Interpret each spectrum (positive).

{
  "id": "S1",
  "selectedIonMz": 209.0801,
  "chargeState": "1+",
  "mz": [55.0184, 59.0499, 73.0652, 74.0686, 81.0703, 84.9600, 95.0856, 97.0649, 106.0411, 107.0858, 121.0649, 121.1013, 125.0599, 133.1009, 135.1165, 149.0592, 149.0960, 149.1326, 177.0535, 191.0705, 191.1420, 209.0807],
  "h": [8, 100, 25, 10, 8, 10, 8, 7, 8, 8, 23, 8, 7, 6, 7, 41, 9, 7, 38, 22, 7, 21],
  "annotation": ["C3H3O+", "C3H7O+", "C4H9O+", "", "C6H9+", "", "C7H11+", "C6H9O+", "", "C8H11+", "C8H9O+ loss of C3H4O3", "C9H13+ loss of C2O4", "C7H9O2+ loss of C4H4O2", "", "", "C9H9O2+ loss of C2H4O2", "", "", "C10H9O3+ loss of CH4O", "C11H11O3+ loss of H2O", "", "precursor"]
}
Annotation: Composition C11H13O4+; not identified further. Confidence 1.00. Eluted at 8.4 min.

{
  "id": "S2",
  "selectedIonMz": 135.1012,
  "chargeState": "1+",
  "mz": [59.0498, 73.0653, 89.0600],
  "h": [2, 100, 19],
  "annotation": ["", "C4H9O+ loss of C2H6O2", "C4H9O2+ loss of C2H6O"]
}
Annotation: Composition C6H15O3+; not identified further. Class: Organooxygen compounds. Confidence 1.00. Eluted at 8.9 min.

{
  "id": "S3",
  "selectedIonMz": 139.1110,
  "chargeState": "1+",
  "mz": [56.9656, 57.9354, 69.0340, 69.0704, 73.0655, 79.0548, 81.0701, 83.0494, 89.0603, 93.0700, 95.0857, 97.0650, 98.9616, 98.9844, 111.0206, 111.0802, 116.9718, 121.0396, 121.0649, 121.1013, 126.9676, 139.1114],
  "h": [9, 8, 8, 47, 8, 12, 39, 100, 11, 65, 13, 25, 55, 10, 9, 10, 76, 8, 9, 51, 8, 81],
  "annotation": ["", "", "C4H5O+ loss of C5H10", "C5H9+ loss of C4H6O", "C4H9O+ loss of C5H6", "C6H7+ loss of C3H8O", "C6H9+ loss of C3H6O", "C5H7O+ loss of C4H8", "", "C7H9+ loss of C2H6O", "C7H11+ loss of C2H4O", "C6H9O+ loss of C3H6", "", "", "", "C7H11O+ loss of C2H4", "", "", "", "C9H13+ loss of H2O", "", "precursor"]
}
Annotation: Composition C9H15O+; not identified further. Confidence 1.00. Eluted at 8.6 min.
Ranked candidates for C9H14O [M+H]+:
2,4-Nonadienal, CCCCC=CC=CC=O (0.15)
Isophorone, CC1=CC(=O)CC(C)(C)C1 (0.10)
CC(C)C1C=CC(=O)CC1 (0.04)
something else (0.71)

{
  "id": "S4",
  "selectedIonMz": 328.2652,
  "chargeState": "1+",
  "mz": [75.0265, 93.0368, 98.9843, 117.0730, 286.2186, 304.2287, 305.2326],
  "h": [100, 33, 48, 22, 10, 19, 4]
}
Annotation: Unassigned. Eluted at 8.6 min.

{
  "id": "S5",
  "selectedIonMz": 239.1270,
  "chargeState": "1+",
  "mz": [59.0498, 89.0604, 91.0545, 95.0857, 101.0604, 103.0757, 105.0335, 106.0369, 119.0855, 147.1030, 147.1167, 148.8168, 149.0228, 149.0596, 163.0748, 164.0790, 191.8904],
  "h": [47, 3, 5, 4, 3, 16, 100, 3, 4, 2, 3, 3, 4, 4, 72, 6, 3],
  "annotation": ["C3H7O+", "", "C7H7+", "", "", "C5H11O2+", "C7H5O+", "", "", "", "", "", "", "", "C10H11O2+ loss of C3H8O2", "", ""]
}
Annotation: C13H19O4+; most likely C13H18O4 as [M+H]+. No structure assigned. Confidence 0.99. Eluted at 9.1 min.
Ranked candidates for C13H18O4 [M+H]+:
2-[2-(2-methoxyethoxy)ethoxy]-1-phenylethanone, COCCOCCOCC(=O)c1ccccc1 (0.14)
1-(2-hydroxypropoxy)propan-2-yl benzoate, CC(O)COCC(C)OC(=O)c1ccccc1 (0.09)
something else (0.77)

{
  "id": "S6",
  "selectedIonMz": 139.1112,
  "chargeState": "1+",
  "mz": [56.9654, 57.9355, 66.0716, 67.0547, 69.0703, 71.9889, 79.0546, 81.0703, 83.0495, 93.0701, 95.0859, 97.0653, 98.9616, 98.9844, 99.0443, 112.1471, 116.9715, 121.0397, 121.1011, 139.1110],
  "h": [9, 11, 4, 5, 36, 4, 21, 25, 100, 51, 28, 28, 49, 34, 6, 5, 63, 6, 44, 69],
  "annotation": ["", "", "", "C5H7+ loss of C4H8O", "C5H9+ loss of C4H6O", "", "C6H7+ loss of C3H8O", "C6H9+ loss of C3H6O", "C5H7O+ loss of C4H8", "C7H9+ loss of C2H6O", "C7H11+ loss of C2H4O", "C6H9O+ loss of C3H6", "", "", "", "", "", "", "C9H13+ loss of H2O", "precursor"]
}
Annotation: Composition C9H15O+; not identified further. Possibly formed in the source. Confidence 1.00. Eluted at 9.0 min.

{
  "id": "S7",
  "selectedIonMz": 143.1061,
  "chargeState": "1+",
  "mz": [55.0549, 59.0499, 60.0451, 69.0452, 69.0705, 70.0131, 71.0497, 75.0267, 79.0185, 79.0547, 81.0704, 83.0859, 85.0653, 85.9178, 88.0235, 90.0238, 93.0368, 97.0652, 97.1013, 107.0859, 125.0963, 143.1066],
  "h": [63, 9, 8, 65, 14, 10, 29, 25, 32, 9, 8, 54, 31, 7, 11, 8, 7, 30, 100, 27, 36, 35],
  "annotation": ["C4H7+ loss of C4H8O2", "C3H7O+ loss of C5H8O", "", "", "C5H9+ loss of C3H6O2", "", "C4H7O+ loss of C4H8O", "", "", "C6H7+ loss of C2H8O2", "C6H9+ loss of C2H6O2", "C6H11+ loss of C2H4O2", "C5H9O+ loss of C3H6O", "", "", "", "", "C6H9O+ loss of C2H6O", "C7H13+ loss of CH2O2", "C8H11+ loss of 2 H2O", "C8H13O+ loss of H2O", "precursor"]
}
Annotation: C8H15O2+; most likely C8H14O2 as [M+H]+. No structure assigned. Confidence 0.97. Eluted at 9.2 min.
Ranked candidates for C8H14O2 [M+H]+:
CCCC1CCCC(=O)O1 (0.15)
Cyclohexyl acetate, CC(=O)OC1CCCCC1 (0.07)
hex-2-enyl acetate, CCCC=CCOC(C)=O (0.03)
something else (0.75)

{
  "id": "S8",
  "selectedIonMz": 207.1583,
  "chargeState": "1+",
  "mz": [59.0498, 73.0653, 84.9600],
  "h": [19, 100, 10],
  "annotation": ["C3H7O+", "C4H9O+", ""]
}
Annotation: C10H23O4+; most likely C10H22O4 as [M+H]+. No structure assigned. Class: Organooxygen compounds. Confidence 0.99. Eluted at 8.6 min.
Ranked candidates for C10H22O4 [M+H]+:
COCC(C)OCC(C)OCC(C)O (0.44)
2-[2-(2-methoxypropoxy)propoxy]propan-1-ol, COC(C)COC(C)COC(C)CO (0.04)
something else (0.52)

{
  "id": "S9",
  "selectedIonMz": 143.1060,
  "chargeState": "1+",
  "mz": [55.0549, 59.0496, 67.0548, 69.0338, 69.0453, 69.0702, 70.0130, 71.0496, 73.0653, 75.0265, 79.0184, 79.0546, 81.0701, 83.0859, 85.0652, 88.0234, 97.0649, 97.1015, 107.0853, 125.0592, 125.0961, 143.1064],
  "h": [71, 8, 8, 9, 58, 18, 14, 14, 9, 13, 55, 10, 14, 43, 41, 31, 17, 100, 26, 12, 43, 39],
  "annotation": ["C4H7+ loss of C4H8O2", "C3H7O+ loss of C5H8O", "C5H7+ loss of C3H8O2", "C4H5O+ loss of C4H10O", "", "C5H9+ loss of C3H6O2", "", "", "C4H9O+ loss of C4H6O", "", "", "C6H7+ loss of C2H8O2", "C6H9+ loss of C2H6O2", "C6H11+ loss of C2H4O2", "C5H9O+ loss of C3H6O", "", "C6H9O+ loss of C2H6O", "C7H13+ loss of CH2O2", "C8H11+ loss of 2 H2O", "", "C8H13O+ loss of H2O", "precursor"]
}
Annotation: C8H15O2+; most likely C8H14O2 as [M+H]+. No structure assigned. Confidence 0.97. Eluted at 9.0 min.
Ranked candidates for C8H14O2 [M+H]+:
CCCC1CCCC(=O)O1 (0.15)
Cyclohexyl acetate, CC(=O)OC1CCCCC1 (0.07)
hex-2-enyl acetate, CCCC=CCOC(C)=O (0.03)
something else (0.75)

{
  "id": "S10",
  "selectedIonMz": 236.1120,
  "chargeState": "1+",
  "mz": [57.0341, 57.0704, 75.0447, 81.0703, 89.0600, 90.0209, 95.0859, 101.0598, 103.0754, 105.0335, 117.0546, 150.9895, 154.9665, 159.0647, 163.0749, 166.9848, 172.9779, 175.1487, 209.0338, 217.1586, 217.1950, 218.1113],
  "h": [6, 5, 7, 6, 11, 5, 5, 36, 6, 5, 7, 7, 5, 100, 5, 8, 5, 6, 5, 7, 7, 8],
  "annotation": ["C3H5O+", "C4H9+", "C3H7O2+", "C6H9+", "C4H9O2+", "", "C7H11+", "C5H9O2+", "C5H11O2+", "C7H5O+", "C5H9O3+", "", "", "C7H11O4+ loss of C2H7NO2", "", "", "", "", "", "", "", ""]
}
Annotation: C9H18NO6+; most likely C9H14O6 as [M+NH4]+. No structure assigned. Confidence 0.95. Eluted at 8.7 min.
Ranked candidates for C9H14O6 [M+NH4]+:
triacetin, CC(=O)OCC(COC(C)=O)OC(C)=O (0.24)
1,1-diacetyloxypropan-2-yl acetate, CC(=O)OC(C)C(OC(C)=O)OC(C)=O (0.24)
something else (0.52)

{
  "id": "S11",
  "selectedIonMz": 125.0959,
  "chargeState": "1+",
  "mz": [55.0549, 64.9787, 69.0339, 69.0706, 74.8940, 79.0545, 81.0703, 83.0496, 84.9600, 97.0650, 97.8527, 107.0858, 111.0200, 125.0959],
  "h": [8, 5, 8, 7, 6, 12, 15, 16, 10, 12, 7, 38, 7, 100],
  "annotation": ["C4H7+ loss of C4H6O", "", "C4H5O+ loss of C4H8", "C5H9+ loss of C3H4O", "", "C6H7+ loss of C2H6O", "C6H9+ loss of C2H4O", "C5H7O+ loss of C3H6", "", "C6H9O+ loss of C2H4", "", "C8H11+ loss of H2O", "", "precursor"]
}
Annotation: Composition C8H13O+; not identified further. Confidence 1.00. Eluted at 8.3 min.

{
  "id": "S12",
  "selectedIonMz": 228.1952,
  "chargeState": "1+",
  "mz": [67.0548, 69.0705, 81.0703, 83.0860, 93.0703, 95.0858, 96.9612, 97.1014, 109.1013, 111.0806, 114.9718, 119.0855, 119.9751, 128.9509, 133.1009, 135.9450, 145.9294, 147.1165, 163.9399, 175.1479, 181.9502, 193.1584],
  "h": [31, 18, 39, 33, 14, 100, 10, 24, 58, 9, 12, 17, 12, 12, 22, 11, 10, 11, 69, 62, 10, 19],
  "annotation": ["C5H7+", "C5H9+", "C6H9+", "C6H11+", "C7H9+", "C7H11+", "", "C7H13+", "C8H13+", "C7H11O+", "", "C9H11+", "", "", "C10H13+ loss of C3H13NO2", "", "", "C11H15+ loss of C2H11NO2", "", "C13H19+ loss of 2 H2O + NH3", "", "C13H21O+ loss of H2O + NH3"]
}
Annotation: Composition C13H26NO2+; not identified further. Confidence 1.00. Eluted at 8.7 min.

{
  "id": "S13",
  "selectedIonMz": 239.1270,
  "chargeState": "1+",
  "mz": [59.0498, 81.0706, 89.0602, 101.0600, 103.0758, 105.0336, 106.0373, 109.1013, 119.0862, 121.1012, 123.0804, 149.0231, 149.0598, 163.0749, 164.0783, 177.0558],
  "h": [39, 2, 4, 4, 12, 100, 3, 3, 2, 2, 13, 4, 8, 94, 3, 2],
  "annotation": ["C3H7O+", "", "C4H9O2+", "", "C5H11O2+", "C7H5O+", "", "", "", "", "C8H11O+", "", "C9H9O2+ loss of C4H10O2", "C10H11O2+ loss of C3H8O2", "", ""]
}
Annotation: C13H19O4+; most likely C13H18O4 as [M+H]+. No structure assigned. Confidence 0.98. Eluted at 8.4 min.
Ranked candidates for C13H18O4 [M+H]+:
2-[2-(2-methoxyethoxy)ethoxy]-1-phenylethanone, COCCOCCOCC(=O)c1ccccc1 (0.14)
1-(2-hydroxypropoxy)propan-2-yl benzoate, CC(O)COCC(C)OC(=O)c1ccccc1 (0.09)
something else (0.77)

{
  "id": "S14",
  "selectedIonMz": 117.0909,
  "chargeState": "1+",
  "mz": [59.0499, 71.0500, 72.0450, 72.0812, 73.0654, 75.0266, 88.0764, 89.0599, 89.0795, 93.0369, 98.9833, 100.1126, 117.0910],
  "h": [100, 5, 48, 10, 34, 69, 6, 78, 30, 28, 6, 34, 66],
  "annotation": ["C3H7O+ loss of C3H6O", "C4H7O+ loss of C2H6O", "", "", "C4H9O+ loss of C2H4O", "", "", "C4H9O2+ loss of C2H4", "", "", "", "", "precursor"]
}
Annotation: Composition C6H13O2+; not identified further. Possibly formed in the source. Confidence 0.96. Eluted at 8.8 min.

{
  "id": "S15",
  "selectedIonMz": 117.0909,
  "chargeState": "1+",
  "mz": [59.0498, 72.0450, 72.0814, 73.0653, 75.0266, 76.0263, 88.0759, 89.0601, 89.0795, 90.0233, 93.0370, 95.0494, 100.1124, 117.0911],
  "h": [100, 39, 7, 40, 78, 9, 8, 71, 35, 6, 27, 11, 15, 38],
  "annotation": ["C3H7O+ loss of C3H6O", "", "", "C4H9O+ loss of C2H4O", "", "", "", "C4H9O2+ loss of C2H4", "", "", "", "", "", "precursor"]
}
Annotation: Composition C6H13O2+; not identified further. Possibly formed in the source. Confidence 0.96. Eluted at 8.9 min.

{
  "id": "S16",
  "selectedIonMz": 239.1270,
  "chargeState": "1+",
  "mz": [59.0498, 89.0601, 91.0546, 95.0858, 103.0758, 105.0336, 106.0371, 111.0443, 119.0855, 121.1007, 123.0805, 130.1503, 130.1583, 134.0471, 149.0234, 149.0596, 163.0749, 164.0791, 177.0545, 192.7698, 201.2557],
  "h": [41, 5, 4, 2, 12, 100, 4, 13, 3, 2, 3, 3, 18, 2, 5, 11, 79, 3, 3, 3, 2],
  "annotation": ["C3H7O+", "C4H9O2+", "", "", "C5H11O2+", "C7H5O+", "", "C6H7O2+", "", "", "", "", "", "", "", "C9H9O2+ loss of C4H10O2", "C10H11O2+ loss of C3H8O2", "", "", "", ""]
}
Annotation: C13H19O4+; most likely C13H18O4 as [M+H]+. No structure assigned. Confidence 0.97. Eluted at 8.8 min.
Ranked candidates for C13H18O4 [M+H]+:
2-[2-(2-methoxyethoxy)ethoxy]-1-phenylethanone, COCCOCCOCC(=O)c1ccccc1 (0.14)
1-(2-hydroxypropoxy)propan-2-yl benzoate, CC(O)COCC(C)OC(=O)c1ccccc1 (0.09)
something else (0.77)

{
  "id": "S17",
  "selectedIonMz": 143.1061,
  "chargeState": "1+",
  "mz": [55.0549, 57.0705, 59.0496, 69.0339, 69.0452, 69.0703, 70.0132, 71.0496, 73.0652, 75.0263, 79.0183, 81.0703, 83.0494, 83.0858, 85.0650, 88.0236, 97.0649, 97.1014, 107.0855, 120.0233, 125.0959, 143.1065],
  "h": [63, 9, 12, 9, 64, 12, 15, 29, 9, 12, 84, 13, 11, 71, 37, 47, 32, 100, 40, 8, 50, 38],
  "annotation": ["C4H7+ loss of C4H8O2", "C4H9+ loss of C4H6O2", "C3H7O+ loss of C5H8O", "C4H5O+ loss of C4H10O", "", "C5H9+ loss of C3H6O2", "", "C4H7O+ loss of C4H8O", "C4H9O+ loss of C4H6O", "", "", "C6H9+ loss of C2H6O2", "C5H7O+ loss of C3H8O", "C6H11+ loss of C2H4O2", "C5H9O+ loss of C3H6O", "", "C6H9O+ loss of C2H6O", "C7H13+ loss of CH2O2", "C8H11+ loss of 2 H2O", "", "C8H13O+ loss of H2O", "precursor"]
}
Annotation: C8H15O2+; most likely C8H14O2 as [M+H]+. No structure assigned. Confidence 0.96. Eluted at 8.8 min.
Ranked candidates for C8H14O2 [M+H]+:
CCCC1CCCC(=O)O1 (0.15)
Cyclohexyl acetate, CC(=O)OC1CCCCC1 (0.07)
hex-2-enyl acetate, CCCC=CCOC(C)=O (0.03)
something else (0.75)

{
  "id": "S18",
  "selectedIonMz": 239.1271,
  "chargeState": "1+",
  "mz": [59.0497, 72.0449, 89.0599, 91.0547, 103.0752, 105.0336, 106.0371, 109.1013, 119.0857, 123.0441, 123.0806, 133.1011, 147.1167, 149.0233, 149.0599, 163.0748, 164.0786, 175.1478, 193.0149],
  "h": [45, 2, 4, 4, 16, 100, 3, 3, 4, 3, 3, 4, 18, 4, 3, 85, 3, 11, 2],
  "annotation": ["C3H7O+", "", "C4H9O2+", "", "C5H11O2+", "C7H5O+", "", "", "", "", "", "C10H13+", "C11H15+ loss of C2H4O4", "", "", "C10H11O2+ loss of C3H8O2", "", "", ""]
}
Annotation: C13H19O4+; most likely C13H18O4 as [M+H]+. No structure assigned. Confidence 0.97. Eluted at 9.0 min.
Ranked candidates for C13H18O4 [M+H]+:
2-[2-(2-methoxyethoxy)ethoxy]-1-phenylethanone, COCCOCCOCC(=O)c1ccccc1 (0.14)
1-(2-hydroxypropoxy)propan-2-yl benzoate, CC(O)COCC(C)OC(=O)c1ccccc1 (0.09)
something else (0.77)

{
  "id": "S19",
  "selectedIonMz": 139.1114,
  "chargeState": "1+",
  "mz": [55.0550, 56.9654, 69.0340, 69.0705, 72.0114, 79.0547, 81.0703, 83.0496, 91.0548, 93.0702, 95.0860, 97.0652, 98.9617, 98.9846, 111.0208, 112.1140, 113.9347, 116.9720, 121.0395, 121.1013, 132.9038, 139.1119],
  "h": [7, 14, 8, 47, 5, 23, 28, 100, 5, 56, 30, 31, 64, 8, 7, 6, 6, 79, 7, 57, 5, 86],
  "annotation": ["C4H7+ loss of C5H8O", "", "C4H5O+ loss of C5H10", "C5H9+ loss of C4H6O", "", "C6H7+ loss of C3H8O", "C6H9+ loss of C3H6O", "C5H7O+ loss of C4H8", "C7H7+ loss of C2H8O", "C7H9+ loss of C2H6O", "C7H11+ loss of C2H4O", "C6H9O+ loss of C3H6", "", "", "", "", "", "", "", "C9H13+ loss of H2O", "", "precursor"]
}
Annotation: Composition C9H15O+; not identified further. Confidence 1.00. Eluted at 8.8 min.
Ranked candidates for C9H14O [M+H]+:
2,4-Nonadienal, CCCCC=CC=CC=O (0.15)
Isophorone, CC1=CC(=O)CC(C)(C)C1 (0.10)
CC(C)C1C=CC(=O)CC1 (0.04)
something else (0.71)

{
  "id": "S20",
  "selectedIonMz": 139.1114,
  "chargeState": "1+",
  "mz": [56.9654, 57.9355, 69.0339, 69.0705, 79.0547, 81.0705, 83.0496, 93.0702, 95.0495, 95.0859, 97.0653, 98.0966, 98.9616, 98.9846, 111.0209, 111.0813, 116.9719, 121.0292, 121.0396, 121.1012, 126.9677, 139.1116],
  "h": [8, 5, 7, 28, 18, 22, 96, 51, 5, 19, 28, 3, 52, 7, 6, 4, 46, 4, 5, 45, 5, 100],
  "annotation": ["", "", "C4H5O+ loss of C5H10", "C5H9+ loss of C4H6O", "C6H7+ loss of C3H8O", "C6H9+ loss of C3H6O", "C5H7O+ loss of C4H8", "C7H9+ loss of C2H6O", "C6H7O+ loss of C3H8", "C7H11+ loss of C2H4O", "C6H9O+ loss of C3H6", "", "", "", "", "", "", "", "", "C9H13+ loss of H2O", "", "precursor"]
}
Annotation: Composition C9H15O+; not identified further. Confidence 1.00. Eluted at 8.4 min.
Ranked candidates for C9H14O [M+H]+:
2,4-Nonadienal, CCCCC=CC=CC=O (0.15)
Isophorone, CC1=CC(=O)CC(C)(C)C1 (0.10)
CC(C)C1C=CC(=O)CC1 (0.04)
something else (0.71)

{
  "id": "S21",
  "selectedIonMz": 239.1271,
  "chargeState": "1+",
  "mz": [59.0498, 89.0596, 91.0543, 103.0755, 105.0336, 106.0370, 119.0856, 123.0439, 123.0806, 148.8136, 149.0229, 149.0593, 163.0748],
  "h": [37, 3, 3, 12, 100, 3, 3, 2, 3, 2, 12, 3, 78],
  "annotation": ["C3H7O+", "", "", "C5H11O2+", "C7H5O+", "", "", "", "", "", "", "", "C10H11O2+ loss of C3H8O2"]
}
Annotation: C13H19O4+; most likely C13H18O4 as [M+H]+. No structure assigned. Confidence 0.99. Eluted at 8.6 min.
Ranked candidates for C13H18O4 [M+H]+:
2-[2-(2-methoxyethoxy)ethoxy]-1-phenylethanone, COCCOCCOCC(=O)c1ccccc1 (0.14)
1-(2-hydroxypropoxy)propan-2-yl benzoate, CC(O)COCC(C)OC(=O)c1ccccc1 (0.09)
something else (0.77)

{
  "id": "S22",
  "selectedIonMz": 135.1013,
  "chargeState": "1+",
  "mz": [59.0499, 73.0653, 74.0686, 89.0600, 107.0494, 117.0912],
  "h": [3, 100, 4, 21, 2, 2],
  "annotation": ["", "C4H9O+ loss of C2H6O2", "", "C4H9O2+ loss of C2H6O", "", ""]
}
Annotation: Composition C6H15O3+; not identified further. Class: Organooxygen compounds. Confidence 1.00. Eluted at 8.6 min.

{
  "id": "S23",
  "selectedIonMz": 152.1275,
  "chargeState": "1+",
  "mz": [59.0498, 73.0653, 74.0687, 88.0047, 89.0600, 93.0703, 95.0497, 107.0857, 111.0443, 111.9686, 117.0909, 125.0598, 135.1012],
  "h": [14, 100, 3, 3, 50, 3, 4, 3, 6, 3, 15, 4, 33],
  "annotation": ["C3H7O+ loss of C3H11NO2", "C4H9O+ loss of C2H9NO2", "", "", "C4H9O2+ loss of C2H9NO", "", "", "", "", "", "C6H13O2+ loss of H2O + NH3", "", "C6H15O3+ loss of NH3"]
}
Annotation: C6H18NO3+; most likely C6H14O3 as [M+NH4]+. No structure assigned. Class: Organooxygen compounds. Confidence 0.99. Eluted at 8.4 min.
Ranked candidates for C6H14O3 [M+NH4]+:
2-(2-Ethoxyethoxy)ethanol, CCOCCOCCO (0.50)
something else (0.50)

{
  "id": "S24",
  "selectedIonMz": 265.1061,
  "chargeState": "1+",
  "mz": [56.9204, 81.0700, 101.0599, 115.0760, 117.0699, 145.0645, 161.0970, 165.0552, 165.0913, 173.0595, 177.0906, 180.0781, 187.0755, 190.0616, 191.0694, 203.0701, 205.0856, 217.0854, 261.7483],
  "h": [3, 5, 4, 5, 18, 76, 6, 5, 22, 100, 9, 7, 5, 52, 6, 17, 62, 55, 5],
  "annotation": ["", "C6H9+", "", "C6H11O2+", "C9H9+", "C10H9O+", "", "C9H9O3+", "C10H13O2+", "C11H9O2+ loss of C3H8O3", "C11H13O2+ loss of C3H4O3", "", "C12H11O2+ loss of C2H6O3", "C11H10O3+•", "C11H11O3+ loss of C3H6O2", "C12H11O3+ loss of C2H6O2", "C12H13O3+ loss of C2H4O2", "C13H13O3+ loss of CH4O2", ""]
}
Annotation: Composition C14H17O5+; not identified further. Confidence 1.00. Eluted at 8.3 min.

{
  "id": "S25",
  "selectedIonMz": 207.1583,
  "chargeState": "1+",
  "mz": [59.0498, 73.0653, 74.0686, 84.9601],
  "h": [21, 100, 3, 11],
  "annotation": ["C3H7O+", "C4H9O+", "", ""]
}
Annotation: C10H23O4+; most likely C10H22O4 as [M+H]+. No structure assigned. Class: Organooxygen compounds. Confidence 0.99. Eluted at 8.4 min.
Ranked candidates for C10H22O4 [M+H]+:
COCC(C)OCC(C)OCC(C)O (0.44)
2-[2-(2-methoxypropoxy)propoxy]propan-1-ol, COC(C)COC(C)COC(C)CO (0.04)
something else (0.52)

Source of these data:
Organisms in the study include: Bacteria, Fungi
Acquired on: Q Exactive Plus
Preparation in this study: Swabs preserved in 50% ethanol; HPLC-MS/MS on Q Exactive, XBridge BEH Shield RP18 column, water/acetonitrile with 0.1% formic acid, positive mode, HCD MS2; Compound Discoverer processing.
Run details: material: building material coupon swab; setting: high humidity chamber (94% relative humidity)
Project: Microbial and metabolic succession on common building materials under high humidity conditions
